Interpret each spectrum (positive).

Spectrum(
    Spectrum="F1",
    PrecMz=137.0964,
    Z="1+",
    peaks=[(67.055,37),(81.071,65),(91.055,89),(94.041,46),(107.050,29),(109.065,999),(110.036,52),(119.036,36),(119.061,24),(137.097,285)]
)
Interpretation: The ion is C9H13O+. Confidence 1.00. It comes off at 2.4 min.
Fragment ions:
- m/z 81.071 C6H9+ (C3H4O lost)
- m/z 91.055 C7H7+ (C2H6O lost)
- m/z 109.065 C7H9O+ (C2H4 lost)
- m/z 137.097 C9H13O+ (precursor)

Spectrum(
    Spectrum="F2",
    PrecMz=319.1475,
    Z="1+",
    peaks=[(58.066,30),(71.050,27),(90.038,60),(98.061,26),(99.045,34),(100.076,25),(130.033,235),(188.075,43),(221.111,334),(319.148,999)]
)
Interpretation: The ion is best explained as C17H23N2O2S+. It comes off at 2.4 min.
Fragment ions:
- m/z 58.066 C3H8N+
- m/z 71.050 C4H7O+
- m/z 90.038 C3H8NS+
- m/z 98.061 C5H8NO+
- m/z 99.045 C5H7O2+
- m/z 100.076 C5H10NO+
- m/z 130.033 C5H8NOS+ (C12H15NO lost)
- m/z 188.075 C8H14NO2S+ (C9H9N lost)
- m/z 221.111 C12H17N2S+ (C5H6O2 lost)
- m/z 319.148 C17H23N2O2S+ (precursor)

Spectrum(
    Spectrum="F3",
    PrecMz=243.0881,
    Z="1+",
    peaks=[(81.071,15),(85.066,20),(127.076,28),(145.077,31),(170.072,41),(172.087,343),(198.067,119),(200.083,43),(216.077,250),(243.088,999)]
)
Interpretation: [M+H]+ of lumichrome (C12H10N4O2); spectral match. Cc1cc2nc3[nH]c(=O)[nH]c(=O)c3nc2cc1C. Class: Organoheterocyclic compounds / Pteridines and derivatives. It comes off at 2.4 min.
Fragment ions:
- m/z 145.077 C9H9N2+ (C3H2N2O2 lost)
- m/z 170.072 C10H8N3+ (C2H3NO2 lost)
- m/z 172.087 C10H10N3+ (C2HNO2 lost)
- m/z 198.067 C11H8N3O+ (CH3NO lost)
- m/z 200.083 C11H10N3O+ (HNCO lost)
- m/z 216.077 C11H10N3O2+ (HCN lost)
- m/z 243.088 C12H11N4O2+ (precursor)

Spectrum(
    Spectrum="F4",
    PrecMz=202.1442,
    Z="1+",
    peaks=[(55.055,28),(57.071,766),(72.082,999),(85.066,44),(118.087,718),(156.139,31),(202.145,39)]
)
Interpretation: C10H20NO3+; most likely C10H19NO3 as [M+H]+. No structure assigned. Likely class: Carboxylic acids and derivatives. Confidence 0.99. It comes off at 2.5 min.
Fragment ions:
- m/z 57.071 C4H9+ (C6H11NO3 lost)
- m/z 72.082 C4H10N+ (C6H10O3 lost)
- m/z 85.066 C5H9O+ (C5H11NO2 lost)
- m/z 118.087 C5H12NO2+ (C5H8O lost)
- m/z 202.145 C10H20NO3+ (precursor)
Candidates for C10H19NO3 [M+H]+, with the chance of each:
- 3-methyl-2-(2-methylbutanoylamino)butanoic acid, CCC(C)C(=O)NC(C(=O)O)C(C)C (in silico) (0.07)
- CC(C)CC(=O)NC(C(=O)O)C(C)C (0.04)
- none of these (0.89)

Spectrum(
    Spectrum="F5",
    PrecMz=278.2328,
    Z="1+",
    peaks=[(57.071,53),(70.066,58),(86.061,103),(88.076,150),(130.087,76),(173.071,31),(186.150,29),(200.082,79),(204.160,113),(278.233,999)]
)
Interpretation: C14H32NO4+; most likely C14H31NO4 as [M+H]+. No structure assigned. Confidence 1.00. It comes off at 2.5 min.
Fragment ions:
- m/z 57.071 C4H9+
- m/z 70.066 C4H8N+
- m/z 86.061 C4H8NO+ (C10H24O3 lost)
- m/z 88.076 C4H10NO+ (C10H22O3 lost)
- m/z 130.087 C6H12NO2+ (C8H20O2 lost)
- m/z 204.160 C10H22NO3+ (C4H10O lost)
- m/z 278.233 C14H32NO4+ (precursor)
Candidates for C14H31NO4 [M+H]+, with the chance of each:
- 1-butoxy-3-[(3-butoxy-2-hydroxypropyl)amino]propan-2-ol, CCCCOCC(O)CNCC(O)COCCCC (0.35)
- CCCCOCC(O)CNCC(O)COCC(C)C (in silico) (0.04)
- none of these (0.61)

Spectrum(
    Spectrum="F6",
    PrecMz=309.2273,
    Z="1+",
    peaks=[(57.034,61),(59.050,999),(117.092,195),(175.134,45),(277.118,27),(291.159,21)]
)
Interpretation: C15H33O6+; most likely C15H32O6 as [M+H]+. No structure assigned. Likely class: Organooxygen compounds. Confidence 0.99. It comes off at 2.5 min.
Fragment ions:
- m/z 57.034 C3H5O+
- m/z 59.050 C3H7O+
- m/z 117.092 C6H13O2+ (C9H20O4 lost)
- m/z 175.134 C9H19O3+ (C6H14O3 lost)
Candidates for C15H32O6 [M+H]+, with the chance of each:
- PPG (5), CC(O)COC(C)COC(C)COC(C)COC(C)CO (0.28)
- CC(O)COCC(C)OC(C)COCC(C)OC(C)CO (0.08)
- CC(O)COC(C)COCC(C)OCC(C)OCC(C)O (0.04)
- OCCCOCCCOCCCOCCCOCCCO (0.03)
- none of these (0.57)

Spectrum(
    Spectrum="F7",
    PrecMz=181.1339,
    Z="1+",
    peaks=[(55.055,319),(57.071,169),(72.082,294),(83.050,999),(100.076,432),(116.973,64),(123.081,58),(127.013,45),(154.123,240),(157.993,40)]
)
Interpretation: The ion is C10H17N2O+. Confidence 1.00. It comes off at 2.5 min.
Fragment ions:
- m/z 55.055 C4H7+ (C6H10N2O lost)
- m/z 57.071 C4H9+ (C6H8N2O lost)
- m/z 72.082 C4H10N+ (C6H7NO lost)
- m/z 83.050 C5H7O+ (C5H10N2 lost)
- m/z 100.076 C5H10NO+ (C5H7N lost)
- m/z 123.081 C8H11O+ (C2H6N2 lost)
- m/z 154.123 C9H16NO+ (HCN lost)

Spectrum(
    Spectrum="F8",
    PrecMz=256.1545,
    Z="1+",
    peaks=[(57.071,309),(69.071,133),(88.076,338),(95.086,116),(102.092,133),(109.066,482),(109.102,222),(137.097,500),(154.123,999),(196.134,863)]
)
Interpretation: The ion is C13H22NO4+. Confidence 0.99. It comes off at 2.5 min.
Fragment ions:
- m/z 57.071 C4H9+ (C9H13NO4 lost)
- m/z 69.071 C5H9+ (C8H13NO4 lost)
- m/z 88.076 C4H10NO+ (C9H12O3 lost)
- m/z 95.086 C7H11+ (C6H11NO4 lost)
- m/z 102.092 C5H12NO+ (C8H10O3 lost)
- m/z 109.066 C7H9O+ (C6H13NO3 lost)
- m/z 109.102 C8H13+ (C5H9NO4 lost)
- m/z 137.097 C9H13O+ (C4H9NO3 lost)
- m/z 154.123 C9H16NO+ (C4H6O3 lost)
- m/z 196.134 C11H18NO2+ (C2H4O2 lost)

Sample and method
Organism: Mus musculus
Mass spectrometer: Q Exactive Plus
Study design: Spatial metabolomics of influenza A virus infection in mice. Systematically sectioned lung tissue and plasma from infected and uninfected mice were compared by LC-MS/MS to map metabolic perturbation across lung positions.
Material: lung tissue
Treatment: influenza A virus infection
Latitude and longitude as deposited: 35.19 N, 97.44 W
Method: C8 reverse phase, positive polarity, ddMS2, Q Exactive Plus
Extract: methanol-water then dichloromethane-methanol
Health: influenza
Data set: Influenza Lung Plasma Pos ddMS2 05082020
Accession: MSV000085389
